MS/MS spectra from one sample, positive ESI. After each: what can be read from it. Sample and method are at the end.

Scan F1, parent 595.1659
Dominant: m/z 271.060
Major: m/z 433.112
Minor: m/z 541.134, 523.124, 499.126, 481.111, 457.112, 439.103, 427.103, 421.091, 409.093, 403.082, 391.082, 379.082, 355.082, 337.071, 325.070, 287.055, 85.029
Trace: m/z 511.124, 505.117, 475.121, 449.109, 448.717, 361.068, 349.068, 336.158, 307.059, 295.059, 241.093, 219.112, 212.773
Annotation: Fragment formulas: 457.112 C23H21O10+, 433.112 C21H21O10+, 271.060 C15H11O5+. Composition C27H31O15+; not identified further. (p = 1.00). Observed at 197 s.

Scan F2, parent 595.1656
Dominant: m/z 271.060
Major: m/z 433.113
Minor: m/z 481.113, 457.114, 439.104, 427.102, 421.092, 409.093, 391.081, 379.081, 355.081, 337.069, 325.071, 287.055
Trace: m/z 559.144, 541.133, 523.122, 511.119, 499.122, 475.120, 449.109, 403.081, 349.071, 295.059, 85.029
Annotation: Assigned ions: 457.114 C23H21O10+, 433.113 C21H21O10+, 427.102 C22H19O9+, 271.060 C15H11O5+. Composition C27H31O15+; not identified further. (p = 1.00). Observed at 198 s.

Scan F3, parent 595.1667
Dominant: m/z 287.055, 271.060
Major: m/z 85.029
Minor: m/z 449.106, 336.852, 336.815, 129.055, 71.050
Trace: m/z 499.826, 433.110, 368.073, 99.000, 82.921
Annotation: Fragment formulas: 287.055 C15H11O6+, 271.060 C15H11O5+, 129.055 C6H9O3+, 85.029 C4H5O2+, 71.050 C4H7O+. Composition C27H31O15+; not identified further. (p = 1.00). Observed at 125 s.

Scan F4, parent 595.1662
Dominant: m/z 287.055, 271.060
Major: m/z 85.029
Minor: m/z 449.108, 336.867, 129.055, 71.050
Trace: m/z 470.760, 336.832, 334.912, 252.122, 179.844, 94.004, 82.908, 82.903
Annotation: Assigned ions: 287.055 C15H11O6+, 271.060 C15H11O5+. Composition C27H31O15+; not identified further. Class: Flavonoids. (p = 1.00). Observed at 122 s.

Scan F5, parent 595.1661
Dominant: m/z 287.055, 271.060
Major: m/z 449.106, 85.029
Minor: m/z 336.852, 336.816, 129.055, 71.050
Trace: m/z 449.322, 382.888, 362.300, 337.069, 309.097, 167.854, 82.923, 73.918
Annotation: Composition C27H31O15+; not identified further. (p = 1.00). Observed at 124 s.

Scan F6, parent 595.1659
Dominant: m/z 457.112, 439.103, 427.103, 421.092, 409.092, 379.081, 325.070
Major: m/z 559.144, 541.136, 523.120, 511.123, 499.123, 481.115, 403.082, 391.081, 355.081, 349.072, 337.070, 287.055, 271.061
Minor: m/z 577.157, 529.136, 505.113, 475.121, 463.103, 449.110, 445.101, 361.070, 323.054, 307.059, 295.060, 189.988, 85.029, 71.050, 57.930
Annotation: Peaks explained: 457.112 C23H21O10+, 427.103 C22H19O9+, 325.070 C18H13O6+. [M+H]+ of Vicenin 2 (C27H30O15); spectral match. O=c1cc(-c2ccc(O)cc2)oc2c(C3OC(CO)C(O)C(O)C3O)c(O)c(C3OC(CO)C(O)C(O)C3O)c(O)c12. Observed at 202 s.

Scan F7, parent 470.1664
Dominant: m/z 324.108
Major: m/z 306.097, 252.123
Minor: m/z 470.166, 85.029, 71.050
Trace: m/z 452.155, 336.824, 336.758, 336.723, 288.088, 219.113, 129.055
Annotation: Assigned ions: 324.108 C15H18NO7+, 306.097 C15H16NO6+, 252.123 C13H18NO4+, 85.029 C4H5O2+. Composition C21H28NO11+; not identified further. (p = 0.95). Observed at 150 s.

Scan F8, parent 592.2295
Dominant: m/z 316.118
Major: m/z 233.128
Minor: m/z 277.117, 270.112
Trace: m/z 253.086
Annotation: No annotation. Observed at 197 s.

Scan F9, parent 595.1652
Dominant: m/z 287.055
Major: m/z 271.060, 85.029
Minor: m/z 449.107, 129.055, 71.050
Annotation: Composition C27H31O15+; not identified further. Class: Flavonoids. (p = 1.00). Observed at 117 s.

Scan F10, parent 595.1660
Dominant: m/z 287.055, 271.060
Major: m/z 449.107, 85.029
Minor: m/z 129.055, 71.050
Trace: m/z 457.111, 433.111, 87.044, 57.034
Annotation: Peaks explained: 287.055 C15H11O6+, 271.060 C15H11O5+, 85.029 C4H5O2+. Composition C27H31O15+; not identified further. (p = 1.00). Observed at 120 s.

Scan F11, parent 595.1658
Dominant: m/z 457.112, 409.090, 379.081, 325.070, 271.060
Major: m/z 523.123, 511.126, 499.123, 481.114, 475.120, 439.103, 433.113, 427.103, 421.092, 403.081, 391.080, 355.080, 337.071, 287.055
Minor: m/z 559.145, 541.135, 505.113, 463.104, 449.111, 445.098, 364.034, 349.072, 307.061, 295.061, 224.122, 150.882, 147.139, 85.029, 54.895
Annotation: Composition C27H31O15+; not identified further. (p = 1.00). Observed at 199 s.

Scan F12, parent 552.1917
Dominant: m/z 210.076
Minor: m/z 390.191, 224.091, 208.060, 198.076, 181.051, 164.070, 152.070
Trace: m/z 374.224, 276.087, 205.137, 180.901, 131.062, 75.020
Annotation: Unknown. Observed at 116 s.

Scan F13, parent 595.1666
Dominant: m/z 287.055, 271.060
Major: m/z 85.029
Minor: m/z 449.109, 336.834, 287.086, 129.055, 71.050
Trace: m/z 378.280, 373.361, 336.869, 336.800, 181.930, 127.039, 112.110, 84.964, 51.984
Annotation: Main product ions: 449.109 C21H21O11+, 287.055 C15H11O6+, 271.060 C15H11O5+, 85.029 C4H5O2+. Composition C27H31O15+; not identified further. (p = 1.00). Observed at 123 s.

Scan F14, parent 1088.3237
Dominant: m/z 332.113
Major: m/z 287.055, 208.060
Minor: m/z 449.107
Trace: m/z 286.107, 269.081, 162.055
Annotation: No confident match or formula. Observed at 117 s.

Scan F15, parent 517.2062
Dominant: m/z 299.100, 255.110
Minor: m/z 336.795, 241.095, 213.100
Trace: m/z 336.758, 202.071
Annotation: Unknown. Observed at 197 s.

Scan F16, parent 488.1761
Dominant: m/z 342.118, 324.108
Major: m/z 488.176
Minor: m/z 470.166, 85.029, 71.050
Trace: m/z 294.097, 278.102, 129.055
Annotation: Assigned ions: 342.118 C15H20NO8+, 324.108 C15H18NO7+. Tentative composition C21H30NO12+. (p = 0.89). Observed at 114 s.

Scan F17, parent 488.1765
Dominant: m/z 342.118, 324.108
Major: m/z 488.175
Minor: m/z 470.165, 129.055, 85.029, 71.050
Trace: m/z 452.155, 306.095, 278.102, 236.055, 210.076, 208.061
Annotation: Peaks explained: 470.165 C21H28NO11+, 342.118 C15H20NO8+, 324.108 C15H18NO7+, 129.055 C6H9O3+, 85.029 C4H5O2+, 71.050 C4H7O+. Tentative composition C21H30NO12+. (p = 0.89). Observed at 117 s.

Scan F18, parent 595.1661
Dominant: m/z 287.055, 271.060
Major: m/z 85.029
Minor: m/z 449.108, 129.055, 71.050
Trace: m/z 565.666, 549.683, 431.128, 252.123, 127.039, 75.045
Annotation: Main product ions: 449.108 C21H21O11+, 287.055 C15H11O6+, 271.060 C15H11O5+, 85.029 C4H5O2+. Composition C27H31O15+; not identified further. (p = 1.00). Observed at 121 s.

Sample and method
Source: Baptisia
Instrument: Orbitrap Fusion
Sample: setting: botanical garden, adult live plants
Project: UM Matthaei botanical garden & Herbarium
